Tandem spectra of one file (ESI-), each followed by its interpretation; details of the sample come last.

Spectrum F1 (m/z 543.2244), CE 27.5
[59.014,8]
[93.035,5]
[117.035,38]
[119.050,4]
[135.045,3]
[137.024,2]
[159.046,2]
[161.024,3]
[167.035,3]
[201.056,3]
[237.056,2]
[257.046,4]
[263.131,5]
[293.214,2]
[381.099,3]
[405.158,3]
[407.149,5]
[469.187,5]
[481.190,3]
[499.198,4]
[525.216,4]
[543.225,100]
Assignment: The ion is C29H35O10-.
Peaks:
m/z 59.014 C2H3O2-
m/z 93.035 C6H5O-
m/z 117.035 C8H5O-
m/z 119.050 C8H7O-
m/z 135.045 C8H7O2-
m/z 137.024 C7H5O3-
m/z 159.046 C10H7O2-
m/z 161.024 C9H5O3-
m/z 167.035 C8H7O4-
m/z 201.056 C12H9O3-
m/z 237.056 C15H9O3-
m/z 257.046 C14H9O5-
m/z 381.099 C21H17O7-
m/z 407.149 C24H23O6-
m/z 469.187 C26H29O8- loss of C3H6O2
m/z 499.198 C27H31O9- loss of C2H4O
m/z 525.216 C29H33O9- loss of H2O
m/z 543.225 precursor

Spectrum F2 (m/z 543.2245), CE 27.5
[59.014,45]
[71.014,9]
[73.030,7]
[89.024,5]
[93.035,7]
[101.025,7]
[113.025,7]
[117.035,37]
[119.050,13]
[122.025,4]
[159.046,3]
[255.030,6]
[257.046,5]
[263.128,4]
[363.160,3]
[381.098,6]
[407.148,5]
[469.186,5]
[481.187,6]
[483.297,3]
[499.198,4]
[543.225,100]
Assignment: The ion is C29H35O10-.
Peaks:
m/z 59.014 C2H3O2-
m/z 71.014 C3H3O2-
m/z 73.030 C3H5O2-
m/z 89.024 C3H5O3-
m/z 93.035 C6H5O-
m/z 101.025 C4H5O3-
m/z 113.025 C5H5O3-
m/z 117.035 C8H5O-
m/z 119.050 C8H7O-
m/z 159.046 C10H7O2-
m/z 257.046 C14H9O5-
m/z 363.160 C23H23O4-
m/z 381.098 C21H17O7-
m/z 469.186 C26H29O8- loss of C3H6O2
m/z 481.187 C27H29O8- loss of C2H6O2
m/z 499.198 C27H31O9- loss of C2H4O
m/z 543.225 precursor

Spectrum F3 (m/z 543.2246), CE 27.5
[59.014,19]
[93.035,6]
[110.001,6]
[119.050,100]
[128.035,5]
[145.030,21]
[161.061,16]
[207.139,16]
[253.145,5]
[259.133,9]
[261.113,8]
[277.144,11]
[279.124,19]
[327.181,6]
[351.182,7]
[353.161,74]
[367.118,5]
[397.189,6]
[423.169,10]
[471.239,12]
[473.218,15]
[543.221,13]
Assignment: Ion C29H35O10-, likely [M-H]- of C29H36O10; structure open.
Peaks:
m/z 59.014 C2H3O2-
m/z 93.035 C6H5O-
m/z 119.050 C8H7O-
m/z 145.030 C9H5O2-
m/z 161.061 C10H9O2-
m/z 207.139 C13H19O2-
m/z 253.145 C14H21O4-
m/z 261.113 C15H17O4-
m/z 277.144 C16H21O4-
m/z 279.124 C15H19O5-
m/z 327.181 C17H27O6-
m/z 351.182 C19H27O6-
m/z 353.161 C18H25O7-
m/z 397.189 C20H29O8-
m/z 471.239 C27H35O7- loss of C2O3
m/z 473.218 C26H33O8- loss of C3H2O2
m/z 543.221 precursor

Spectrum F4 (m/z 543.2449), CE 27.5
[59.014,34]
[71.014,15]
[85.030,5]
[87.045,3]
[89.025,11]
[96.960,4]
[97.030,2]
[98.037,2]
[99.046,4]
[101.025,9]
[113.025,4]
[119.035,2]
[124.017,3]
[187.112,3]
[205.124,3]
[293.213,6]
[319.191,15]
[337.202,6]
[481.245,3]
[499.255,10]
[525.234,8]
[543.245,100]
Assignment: Ion C26H39O12-, likely [M-H]- of C26H40O12; structure open.
Peaks:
m/z 59.014 C2H3O2-
m/z 71.014 C3H3O2-
m/z 85.030 C4H5O2-
m/z 87.045 C4H7O2-
m/z 89.025 C3H5O3-
m/z 97.030 C5H5O2-
m/z 99.046 C5H7O2-
m/z 101.025 C4H5O3-
m/z 113.025 C5H5O3-
m/z 119.035 C4H7O4-
m/z 187.112 C13H15O-
m/z 205.124 C13H17O2-
m/z 293.213 C18H29O3-
m/z 319.191 C19H27O4-
m/z 337.202 C19H29O5-
m/z 481.245 C25H37O9- loss of CH2O3
m/z 499.255 C25H39O10- loss of CO2
m/z 525.234 C26H37O11- loss of H2O
m/z 543.245 precursor

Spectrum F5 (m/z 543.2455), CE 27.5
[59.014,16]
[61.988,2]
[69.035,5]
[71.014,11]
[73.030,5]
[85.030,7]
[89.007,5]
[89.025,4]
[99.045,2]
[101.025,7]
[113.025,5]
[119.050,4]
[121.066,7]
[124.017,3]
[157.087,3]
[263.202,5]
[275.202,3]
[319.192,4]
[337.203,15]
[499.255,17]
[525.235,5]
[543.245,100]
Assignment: The ion is C26H39O12-.
Peaks:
m/z 59.014 C2H3O2-
m/z 69.035 C4H5O-
m/z 71.014 C3H3O2-
m/z 73.030 C3H5O2-
m/z 85.030 C4H5O2-
m/z 89.025 C3H5O3-
m/z 99.045 C5H7O2-
m/z 101.025 C4H5O3-
m/z 113.025 C5H5O3-
m/z 119.050 C8H7O-
m/z 121.066 C8H9O-
m/z 124.017 C6H4O3-•
m/z 157.087 C8H13O3-
m/z 263.202 C17H27O2-
m/z 275.202 C18H27O2-
m/z 319.192 C19H27O4-
m/z 337.203 C19H29O5-
m/z 499.255 C25H39O10- loss of CO2
m/z 525.235 C26H37O11- loss of H2O
m/z 543.245 precursor

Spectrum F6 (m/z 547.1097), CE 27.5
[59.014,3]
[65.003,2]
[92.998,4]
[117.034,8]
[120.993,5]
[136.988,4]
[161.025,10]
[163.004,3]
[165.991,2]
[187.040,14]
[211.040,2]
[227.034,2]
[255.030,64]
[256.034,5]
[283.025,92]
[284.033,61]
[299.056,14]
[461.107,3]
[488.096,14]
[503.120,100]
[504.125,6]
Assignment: Ion C25H23O14-, likely [M-H]- of C25H24O14; structure open.
Peaks:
m/z 117.034 C8H5O-
m/z 161.025 C9H5O3-
m/z 187.040 C11H7O3-
m/z 284.033 C15H8O6-•
m/z 299.056 C16H11O6-
m/z 488.096 C23H20O12-•
m/z 503.120 C24H23O12- loss of CO2
Chance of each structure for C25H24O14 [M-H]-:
COc1c(OC2OC(COC(=O)CC(=O)O)C(O)C(O)C2O)cc2occ(-c3ccc(O)cc3)c(=O)c2c1O 16%
COc1c(OC2OC(COC(=O)CC(=O)O)C(O)C(O)C2O)cc2oc(-c3ccc(O)cc3)cc(=O)c2c1O 6%
not listed 78%

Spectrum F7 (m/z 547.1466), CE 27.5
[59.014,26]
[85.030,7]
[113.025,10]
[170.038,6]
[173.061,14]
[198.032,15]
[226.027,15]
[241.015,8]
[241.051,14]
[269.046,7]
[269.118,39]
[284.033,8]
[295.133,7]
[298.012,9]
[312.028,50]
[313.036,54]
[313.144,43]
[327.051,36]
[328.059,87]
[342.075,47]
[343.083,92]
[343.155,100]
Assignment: Tentative composition C26H27O13-.
Peaks:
m/z 59.014 C2H3O2-
m/z 85.030 C4H5O2-
m/z 113.025 C5H5O3-
m/z 173.061 C11H9O2-
m/z 241.051 C14H9O4-
m/z 269.046 C15H9O5-
m/z 269.118 C17H17O3-
m/z 313.036 C16H9O7-
m/z 313.144 C19H21O4-
m/z 327.051 C17H11O7-
m/z 328.059 C17H12O7-•
m/z 342.075 C18H14O7-•
m/z 343.083 C18H15O7-
m/z 343.155 C20H23O5-

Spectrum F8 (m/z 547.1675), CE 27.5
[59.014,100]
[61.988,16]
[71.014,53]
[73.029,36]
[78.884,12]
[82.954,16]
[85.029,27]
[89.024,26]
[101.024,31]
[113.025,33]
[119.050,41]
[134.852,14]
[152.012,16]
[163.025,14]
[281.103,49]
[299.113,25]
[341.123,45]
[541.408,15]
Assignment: The ion is C23H31O15-.
Peaks:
m/z 59.014 C2H3O2-
m/z 71.014 C3H3O2-
m/z 73.029 C3H5O2-
m/z 85.029 C4H5O2-
m/z 89.024 C3H5O3-
m/z 101.024 C4H5O3-
m/z 113.025 C5H5O3-
m/z 119.050 C8H7O-
m/z 152.012 C7H4O4-•
m/z 163.025 C5H7O6-
m/z 281.103 C14H17O6-
m/z 299.113 C14H19O7-

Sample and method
Organism listed for the study: Scutellaria barbata
Acquired on: Q Exactive
Study: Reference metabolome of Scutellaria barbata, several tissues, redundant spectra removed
